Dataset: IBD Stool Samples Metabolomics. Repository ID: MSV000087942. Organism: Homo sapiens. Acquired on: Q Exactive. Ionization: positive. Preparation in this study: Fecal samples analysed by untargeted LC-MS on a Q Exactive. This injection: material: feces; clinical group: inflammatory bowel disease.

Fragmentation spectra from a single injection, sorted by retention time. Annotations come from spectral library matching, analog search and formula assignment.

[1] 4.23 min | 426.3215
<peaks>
95.0856[5] C7H11+
107.0856[6] C8H11+
119.0858[5] C9H11+
121.1014[5] C9H13+
133.1015[6] C10H13+
145.1015[6] C11H13+
147.1171[8] C11H15+
159.1169[8] C12H15+
161.1326[8] C12H17+
199.1487[6] C15H19+
211.1484[4]
213.1641[10] C16H21+
231.1745[6]
245.1537[7]
247.1693[7]
261.1851[5]
319.2420[5]
337.2527[9] C24H33O+ loss of H11NO4
355.2633[100] C24H35O2+ loss of H9NO3
356.2666[29]
373.2738[63] C24H37O3+ loss of 2 H2O + NH3
374.2771[18]
</peaks>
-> [M+NH4]+, C24H40O5, CC(CCC(=O)O)C1CCC2C3C(O)CC4CC(O)CCC4(C)C3CC(O)C12C, cholic acid [level 2]

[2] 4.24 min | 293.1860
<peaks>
83.0857[4] C6H11+
108.0809[28] C7H10N+ loss of C9H15NO3
126.0917[5] C7H12NO+ loss of C9H13NO2
150.0917[12] C9H12NO+ loss of C7H13NO2
168.1021[100] C9H14NO2+ loss of C7H11NO
169.1055[10]
275.1757[5] C16H23N2O2+ loss of H2O
293.1859[6] precursor
</peaks>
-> Composition C16H25N2O3+; not identified further. (p = 0.98)

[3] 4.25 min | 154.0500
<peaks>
67.0547[3] C5H7+ loss of C2HNO3
71.0494[2] C4H7O+ loss of C3HNO2
72.9375[4]
80.0496[1] C5H6N+ loss of C2H2O3
81.0337[2] C5H5O+ loss of C2H3NO2
81.0701[1]
90.9478[1]
95.0492[25] C6H7O+ loss of CHNO2
97.0649[4]
102.0220[2]
108.0445[8] C6H6NO+ loss of CH2O2
109.1013[2]
113.9640[10]
125.0602[3]
126.0552[2] C6H8NO2+ loss of CO
127.0757[6]
130.0171[2]
131.9747[2]
136.0397[35] C7H6NO2+ loss of H2O
137.0430[2]
149.9619[1]
154.0501[100] precursor
</peaks>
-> Likely formula C7H7NO3 ([M+H]+, ion C7H8NO3+). (p = 0.96).
Possible structures for C7H7NO3 [M+H]+ (probability): 5-Aminosalicylic acid, Nc1ccc(O)c(C(=O)O)c1, p=0.17; Iso-maleimycin, O=C1NC(=O)C2=C1CC(O)C2, p=0.11; 2-Amino-5-hydroxybenzoic acid, Nc1ccc(O)cc1C(=O)O, p=0.09; something else, p=0.63

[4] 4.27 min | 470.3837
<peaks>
81.0700[17] C6H9+
95.0857[18] C7H11+
107.0857[21] C8H11+
109.1014[38] C8H13+
127.1121[29] C8H15O+
133.1016[11] C10H13+
135.1171[13] C10H15+
143.1071[18] C8H15O2+
145.1014[25] C11H13+
147.1170[14] C11H15+
159.1168[12] C12H15+
201.1644[12] C15H21+
253.1951[31] C19H25+
295.2425[11]
363.3050[18]
364.3086[11]
381.3154[100] C27H41O+ loss of H11NO4
382.3186[33]
399.2900[22]
399.3260[91] C27H43O2+ loss of H9NO3
400.3301[31]
417.3365[24] C27H45O3+ loss of 2 H2O + NH3
</peaks>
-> Likely formula C27H48O5 ([M+NH4]+, ion C27H52NO5+). Likely class: Steroids and steroid derivatives. (p = 0.98).
Possible structures for C27H48O5 [M+NH4]+ (probability): 5beta-Bufol, CC(CCCC(C)(O)CO)C1CCC2C3C(O)CC4CC(O)CCC4(C)C3CC(O)C12C, p=0.14; 5b-Cholestane-3a,7a,12a,24,25-pentol, CC(CCC(O)C(C)(C)O)C1CCC2C3C(O)CC4CC(O)CCC4(C)C3CC(O)C12C, p=0.08; 5b-Cholestane-3a,7a,12a,23R,25-pentol, CC(CC(O)CC(C)(C)O)C1CCC2C3C(O)CC4CC(O)CCC4(C)C3CC(O)C12C, p=0.05; 5beta-cholestane-3alpha,7alpha,12alpha,24,26-pentol, CC(CO)C(O)CCC(C)C1CCC2C3C(O)CC4CC(O)CCC4(C)C3CC(O)C12C, p=0.04; something else, p=0.69

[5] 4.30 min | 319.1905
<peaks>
93.0699[5] C7H9+
97.1013[4]
107.0856[4]
109.1014[4]
125.0964[7] C8H13O+ loss of C11H14O3
137.0965[5] C9H13O+ loss of C10H14O3
149.0963[11] C10H13O+ loss of C9H14O3
165.0912[100] C10H13O2+ loss of C9H14O2
166.0946[11]
175.1121[3]
177.0913[8] C11H13O2+ loss of C8H14O2
189.0914[8] C12H13O2+ loss of C7H14O2
191.1071[5] C12H15O2+ loss of C7H12O2
203.1072[22] C13H15O2+ loss of C6H12O2
204.1106[3]
205.1227[4]
273.1483[5] C17H21O3+ loss of C2H6O
283.1694[19] C19H23O2+ loss of 2 H2O
284.1728[4]
301.1799[24] C19H25O3+ loss of H2O
302.1834[5]
319.1906[6] precursor
</peaks>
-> Composition C19H27O4+; not identified further. (p = 1.00)

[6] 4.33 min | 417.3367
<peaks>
81.0700[37] C6H9+
93.0700[26] C7H9+
95.0856[39] C7H11+
107.0858[40] C8H11+
109.1015[37] C8H13+
111.0443[36] C6H7O2+
119.0861[23] C9H11+
121.1017[24] C9H13+
129.0548[30] C6H9O3+
133.1018[21] C10H13+
145.1015[47] C11H13+
147.0659[20]
159.1170[33] C12H15+
201.1128[40]
253.1949[26]
255.2111[20] C19H27+ loss of C8H18O3
294.1369[32]
381.3156[79] C27H41O+ loss of 2 H2O
382.3195[22]
399.3261[100] C27H43O2+ loss of H2O
400.3289[28]
417.3375[32] precursor
</peaks>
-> Composition C27H45O3+; not identified further. Likely class: Steroids and steroid derivatives. (p = 1.00)

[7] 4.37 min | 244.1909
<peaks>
57.0704[5] C4H9+ loss of C9H17NO3
69.0703[7] C5H9+ loss of C8H17NO3
81.0701[16] C6H9+ loss of C7H17NO3
83.0856[12] C6H11+ loss of C7H15NO3
86.0967[5] C5H12N+ loss of C8H14O3
93.0702[7] C7H9+ loss of C6H17NO3
95.0856[18] C7H11+ loss of C6H15NO3
97.1012[9] C7H13+ loss of C6H13NO3
107.0858[17] C8H11+ loss of C5H15NO3
109.1015[10] C8H13+ loss of C5H13NO3
121.1014[7] C9H13+ loss of C4H13NO3
123.1168[6] C9H15+ loss of C4H11NO3
125.0965[5] C8H13O+ loss of C5H13NO2
163.1484[19] C12H19+ loss of CH7NO3
169.0861[9]
173.1327[6] C13H17+ loss of H9NO3
180.1750[28] C12H22N+ loss of CH2O2 + H2O
208.1704[9] C13H22NO+ loss of 2 H2O
209.1533[5] C13H21O2+ loss of H2O + NH3
226.1803[100] C13H24NO2+ loss of H2O
226.2532[9]
227.1842[12]
</peaks>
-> Likely formula C13H25NO3 ([M+H]+, ion C13H26NO3+). (p = 0.95).
Possible structures for C13H25NO3 [M+H]+ (probability): 13-amino-13-oxotridecanoic acid, NC(=O)CCCCCCCCCCCC(=O)O (in silico), p=0.21; something else, p=0.79

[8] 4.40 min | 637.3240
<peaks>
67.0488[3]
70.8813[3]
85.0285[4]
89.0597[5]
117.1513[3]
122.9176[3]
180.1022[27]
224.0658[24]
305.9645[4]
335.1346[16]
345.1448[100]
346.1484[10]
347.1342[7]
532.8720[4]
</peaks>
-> Unassigned.

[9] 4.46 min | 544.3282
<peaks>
107.0857[19] C8H11+
133.1015[18] C10H13+
136.0397[27] C7H6NO2+
145.1015[20] C11H13+
154.0501[20] C7H8NO3+
157.1014[20] C12H13+
159.1169[37] C12H15+
185.1329[24] C14H17+
192.0660[19] C10H10NO3+
199.1487[33] C15H19+
209.1328[49] C16H17+
211.1484[18] C16H19+
213.1642[35] C16H21+
218.0813[23] C12H12NO3+
227.1432[41] C16H19O+
227.1796[19] C17H23+
236.0919[65] C12H14NO4+
319.2422[59] C24H31+
337.2527[100] C24H33O+
338.2561[26]
490.2954[73] C31H40NO4+ loss of 3 H2O
491.2988[28]
</peaks>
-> Likely formula C31H45NO7 ([M+H]+, ion C31H46NO7+). (p = 0.92).
Possible structures for C31H45NO7 [M+H]+ (probability): CC(CCC(=O)Nc1ccc(O)c(C(=O)O)c1)C1CCC2C3C(O)CC4CC(O)CCC4(C)C3CC(O)C12C (in silico), p=0.17; something else, p=0.83

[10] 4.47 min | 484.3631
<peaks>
81.0701[6] C6H9+
95.0856[6] C7H11+
101.0598[4]
105.0701[4] C8H9+
107.0858[4] C8H11+
113.0964[6] C7H13O+
145.1016[7] C11H13+
147.1173[5] C11H15+
159.1169[7] C12H15+
161.1328[5] C12H17+
213.1640[7] C16H21+
227.1795[5] C17H23+
241.1958[6] C18H25+
253.1955[4] C19H25+
255.2108[5] C19H27+
367.3003[7]
395.2952[4] C27H39O2+ loss of H11NO4
413.3055[100] C27H41O3+ loss of H9NO3
414.3090[25]
431.3159[33] C27H43O4+ loss of 2 H2O + NH3
432.3200[10]
484.3631[4] precursor
</peaks>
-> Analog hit: trihydroxycholestanoic acid | CC(CCCC(C)C1CCC2C3C(O)CC4CC(O)CCC4(C)C3CC(O)C12C)C(=O)O | [M+NH4]+ | delta +15.9949 | +O. Likely C27H46O6, observed as [M+NH4]+. Suggests an extra oxygen (hydroxylated or oxidized form). The link is tentative.

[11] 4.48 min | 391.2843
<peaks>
57.0704[12] C4H9+
71.0859[15] C5H11+
95.0856[6] C7H11+
107.0858[6] C8H11+
109.1014[5] C8H13+
119.0858[5] C9H11+
133.1015[5] C10H13+
135.1172[5] C10H15+
145.1015[6] C11H13+
147.1173[10] C11H15+
149.0236[100] C8H5O3+
150.0269[9]
161.1326[12] C12H17+
167.0342[10] C8H7O4+
201.1644[7] C15H21+ loss of C9H18O4
215.1796[11] C16H23+ loss of C8H16O4
309.2579[19] C23H33+ loss of CH6O4
327.2684[20] C23H35O+ loss of CH2O2 + H2O
337.2530[13] C24H33O+ loss of 3 H2O
355.2634[27] C24H35O2+ loss of 2 H2O
356.2671[8]
373.2740[12] C24H37O3+ loss of H2O
</peaks>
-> Composition C24H39O4+; not identified further. (p = 1.00)

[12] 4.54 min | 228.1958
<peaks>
55.0549[33] C4H7+ loss of C9H19NO2
67.0547[25] C5H7+ loss of C8H19NO2
69.0704[29] C5H9+ loss of C8H17NO2
81.0701[60] C6H9+ loss of C7H17NO2
83.0857[55] C6H11+ loss of C7H15NO2
91.8889[20]
93.0702[19] C7H9+ loss of C6H17NO2
95.0856[100] C7H11+ loss of C6H15NO2
97.1013[35] C7H13+ loss of C6H13NO2
100.1122[69] C6H14N+ loss of C7H12O2
107.0859[18] C8H11+ loss of C5H15NO2
109.0651[14] C7H9O+ loss of C6H17NO
109.1014[70] C8H13+ loss of C5H13NO2
111.0809[18] C7H11O+ loss of C6H15NO
119.0860[21] C9H11+ loss of C4H15NO2
123.1173[14] C9H15+ loss of C4H11NO2
133.1018[28] C10H13+ loss of C3H13NO2
149.1329[15] C11H17+ loss of C2H9NO2
163.9656[13]
175.1484[63] C13H19+ loss of 2 H2O + NH3
193.1595[17] C13H21O+ loss of H2O + NH3
209.1655[18]
</peaks>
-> Composition C13H26NO2+; not identified further. (p = 1.00)
